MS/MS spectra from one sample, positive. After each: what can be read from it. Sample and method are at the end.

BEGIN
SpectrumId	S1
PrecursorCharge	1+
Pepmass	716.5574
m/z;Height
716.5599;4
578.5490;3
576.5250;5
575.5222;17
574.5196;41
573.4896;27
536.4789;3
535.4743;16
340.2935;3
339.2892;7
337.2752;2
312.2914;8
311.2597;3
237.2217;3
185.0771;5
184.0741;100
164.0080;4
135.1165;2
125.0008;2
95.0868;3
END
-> ether phosphatidylcholine; PC O-32:2; C40H78NO7P; [M+H]+. Retention time: 491 s.
Peak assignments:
  m/z 184.0741 C5H15NO4P+
  m/z 312.2914 C19H38NO2+
  m/z 339.2892 C21H39O3+
  m/z 535.4743 C34H63O4+ loss of C6H16NO3P
  m/z 573.4896 C37H65O4+ loss of C3H14NO3P
  m/z 574.5196 C37H68NO3+ loss of C3H11O4P
  m/z 716.5599 C40H79NO7P+ precursor

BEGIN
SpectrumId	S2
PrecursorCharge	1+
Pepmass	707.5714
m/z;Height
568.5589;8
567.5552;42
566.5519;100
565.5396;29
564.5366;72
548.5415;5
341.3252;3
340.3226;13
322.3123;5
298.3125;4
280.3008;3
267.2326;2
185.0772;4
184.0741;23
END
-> Composition C38H80N2O7P+; not identified further. Class: Organic phosphoric acids and derivatives. (p = 0.96). Retention time: 492 s.
Peak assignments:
  m/z 184.0741 C5H15NO4P+
  m/z 322.3123 C21H40NO+
  m/z 340.3226 C21H42NO2+
  m/z 548.5415 C36H70NO2+ loss of C2H10NO5P
  m/z 564.5366 C36H70NO3+ loss of C2H10NO4P
  m/z 566.5519 C36H72NO3+ loss of C2H8NO4P

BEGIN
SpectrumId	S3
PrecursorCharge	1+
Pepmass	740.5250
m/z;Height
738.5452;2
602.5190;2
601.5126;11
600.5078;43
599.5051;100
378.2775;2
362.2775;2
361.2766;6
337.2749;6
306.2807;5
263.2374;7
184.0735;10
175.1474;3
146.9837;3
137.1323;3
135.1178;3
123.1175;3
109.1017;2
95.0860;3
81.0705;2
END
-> Composition C41H75NO8P+; not identified further. Class: Glycerophospholipids. (p = 1.00). Retention time: 496 s.
Peak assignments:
  m/z 184.0735 C5H15NO4P+
  m/z 263.2374 C18H31O+
  m/z 306.2807 C20H36NO+
  m/z 337.2749 C21H37O3+
  m/z 361.2766 C23H37O3+
  m/z 599.5051 C39H67O4+ loss of C2H8NO4P

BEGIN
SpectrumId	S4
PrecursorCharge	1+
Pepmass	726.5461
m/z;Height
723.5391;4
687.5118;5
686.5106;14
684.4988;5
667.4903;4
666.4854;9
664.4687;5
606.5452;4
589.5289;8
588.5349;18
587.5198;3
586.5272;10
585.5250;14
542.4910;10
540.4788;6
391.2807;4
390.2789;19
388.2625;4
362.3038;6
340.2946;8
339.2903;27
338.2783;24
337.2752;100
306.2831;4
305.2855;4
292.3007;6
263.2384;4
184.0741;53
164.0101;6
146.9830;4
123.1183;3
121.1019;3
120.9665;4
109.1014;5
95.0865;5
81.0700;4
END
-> Composition C41H77NO7P+; not identified further. Class: Glycerophospholipids. (p = 0.92). Retention time: 499 s.
Peak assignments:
  m/z 95.0865 C7H11+
  m/z 109.1014 C8H13+
  m/z 164.0101 C4H7NO4P+
  m/z 184.0741 C5H15NO4P+
  m/z 263.2384 C18H31O+
  m/z 292.3007 C20H38N+
  m/z 305.2855 C21H37O+
  m/z 337.2752 C21H37O3+
  m/z 339.2903 C21H39O3+
  m/z 540.4788 C36H62NO2+ loss of C5H15O5P
  m/z 585.5250 C39H69O3+ loss of C2H8NO4P
  m/z 588.5349 C38H70NO3+ loss of C3H7O4P
  m/z 606.5452 C38H72NO4+ loss of C3H5O3P
  m/z 664.4687 C38H67NO6P+ loss of C3H10O
  m/z 666.4854 C38H69NO6P+ loss of C3H8O
  m/z 684.4988 C38H71NO7P+ loss of C3H6
  m/z 686.5106 C38H73NO7P+ loss of C3H4

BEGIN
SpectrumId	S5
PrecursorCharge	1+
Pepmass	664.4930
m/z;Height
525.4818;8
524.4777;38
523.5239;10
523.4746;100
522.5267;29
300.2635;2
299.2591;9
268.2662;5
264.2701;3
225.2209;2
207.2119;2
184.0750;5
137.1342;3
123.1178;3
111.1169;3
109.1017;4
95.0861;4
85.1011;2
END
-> Lipid: PE 30:0 (C35H70NO8P, [M+H]+). Retention time: 501 s.
Peak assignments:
  m/z 95.0861 C7H11+
  m/z 109.1017 C8H13+
  m/z 268.2662 C17H34NO+
  m/z 299.2591 C18H35O3+
  m/z 522.5267 C34H68NO2+ loss of CH3O6P
  m/z 523.4746 C33H63O4+ loss of C2H8NO4P

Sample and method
Organism: Homo sapiens
Mass spectrometer: maXis
Material: saliva
Extract: methanol
Time: time point 9
Dataset: SEED - Saliva Metabolomics
Keywords: SEED, Saliva
